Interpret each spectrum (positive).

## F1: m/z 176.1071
56.049	4	C3H6N+
60.045	23	C2H6NO+
91.055	43	C7H7+ (loss of C4H7NO)
115.055	16	C9H7+ (loss of C2H7NO)
117.071	100	C9H9+ (loss of C2H5NO)
118.075	17
134.096	21	C9H12N+ (loss of C2H2O)
Interpretation: Ion formula C11H14NO+; adduct and structure open. Confidence 1.00. tR 90 s.
Chance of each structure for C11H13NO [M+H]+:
- 4-benzyl-2-methyl-4,5-dihydro-1,3-oxazole, CC1=NC(Cc2ccccc2)CO1, p=0.13
- not listed, p=0.87

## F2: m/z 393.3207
57.070	10	C4H9+
85.101	8	C6H13+
89.060	63
133.087	44
155.183	7
195.118	8
199.200	11
239.148	37	C10H23O6+
243.233	13	C15H31O2+
393.321	100	precursor
Interpretation: Likely formula C21H44O6 ([M+H]+, ion C21H45O6+). Confidence 0.94. tR 150 s.
Chance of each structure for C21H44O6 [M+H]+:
- 2-[2-[2-[2-(2-undecoxyethoxy)ethoxy]ethoxy]ethoxy]ethanol, CCCCCCCCCCCOCCOCCOCCOCCOCCO, p=0.46
- CC(C)CCCCCCCCOCCOCCOCCOCCOCCO, p=0.08
- not listed, p=0.46

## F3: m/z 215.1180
69.033	4	C4H5O+
81.044	5	C4H5N2+
91.054	13	C7H7+
109.075	9	C6H9N2+
132.078	3
137.072	5	C7H9N2O+ (loss of C6H6)
159.091	5	C10H11N2+ (loss of C3H4O)
200.094	24
201.096	3
215.118	100	precursor
Interpretation: Likely formula C13H14N2O ([M+H]+, ion C13H15N2O+). Confidence 0.94. tR 94 s.

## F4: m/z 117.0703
51.024	36	C4H3+ (loss of C5H6)
58.066	4
62.012	5
63.024	19	C5H3+ (loss of C4H6)
65.039	100	C5H5+ (loss of C4H4)
77.039	10	C6H5+ (loss of C3H4)
89.038	20	C7H5+ (loss of C2H4)
91.054	69	C7H7+ (loss of C2H2)
92.057	5
115.054	24
Interpretation: Ion formula C9H9+; adduct and structure open. Confidence 0.90. Possibly an in-source product of F1. tR 90 s.

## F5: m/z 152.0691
55.029	12
77.036	19
83.048	14	C5H7O+ (loss of C3H3NO)
106.064	10	C7H8N+ (loss of CH2O2)
108.049	8
110.033	42
124.074	16	C7H10NO+ (loss of CO)
134.059	100	C8H8NO+ (loss of H2O)
135.031	51
135.063	11
Interpretation: Ion formula C8H10NO2+; adduct and structure open. Confidence 1.00. tR 23 s.
Chance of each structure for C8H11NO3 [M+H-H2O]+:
- pyridoxine, Cc1ncc(CO)c(CO)c1O, p=0.30
- not listed, p=0.70

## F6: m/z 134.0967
56.049	16	C3H6N+ (loss of C6H6)
77.041	14
91.054	100	C7H7+ (loss of C2H5N)
92.059	6
93.057	12
109.078	8
115.055	33
117.070	44	C9H9+ (loss of NH3)
118.072	7
119.075	7
Interpretation: Ion formula C9H12N+; adduct and structure open. Confidence 1.00. tR 92 s.

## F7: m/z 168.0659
53.039	100	C4H5+
55.055	49	C4H7+
58.064	26
65.040	43
67.052	26
70.064	58	C4H8N+ (loss of C4H2O3)
94.065	45	C6H8N+ (loss of C2H2O3)
108.046	43
115.055	44
126.054	34	C6H8NO2+ (loss of C2H2O)
Interpretation: Likely formula C8H9NO3 ([M+H]+, ion C8H10NO3+). Confidence 0.93. tR 93 s.

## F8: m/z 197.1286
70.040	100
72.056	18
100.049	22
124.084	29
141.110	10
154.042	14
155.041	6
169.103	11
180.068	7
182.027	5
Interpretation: Ion formula C10H17N2O2+; adduct and structure open. Confidence 1.00. tR 56 s.

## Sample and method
Species: Antarctic bacteria
MS platform: Agilent QTOF
Study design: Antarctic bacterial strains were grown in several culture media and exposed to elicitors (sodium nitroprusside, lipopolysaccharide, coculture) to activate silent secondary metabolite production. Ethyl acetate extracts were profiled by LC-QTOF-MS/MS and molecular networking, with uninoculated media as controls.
This injection: medium: YES; treatment: sodium nitroprusside (SNP)
Study: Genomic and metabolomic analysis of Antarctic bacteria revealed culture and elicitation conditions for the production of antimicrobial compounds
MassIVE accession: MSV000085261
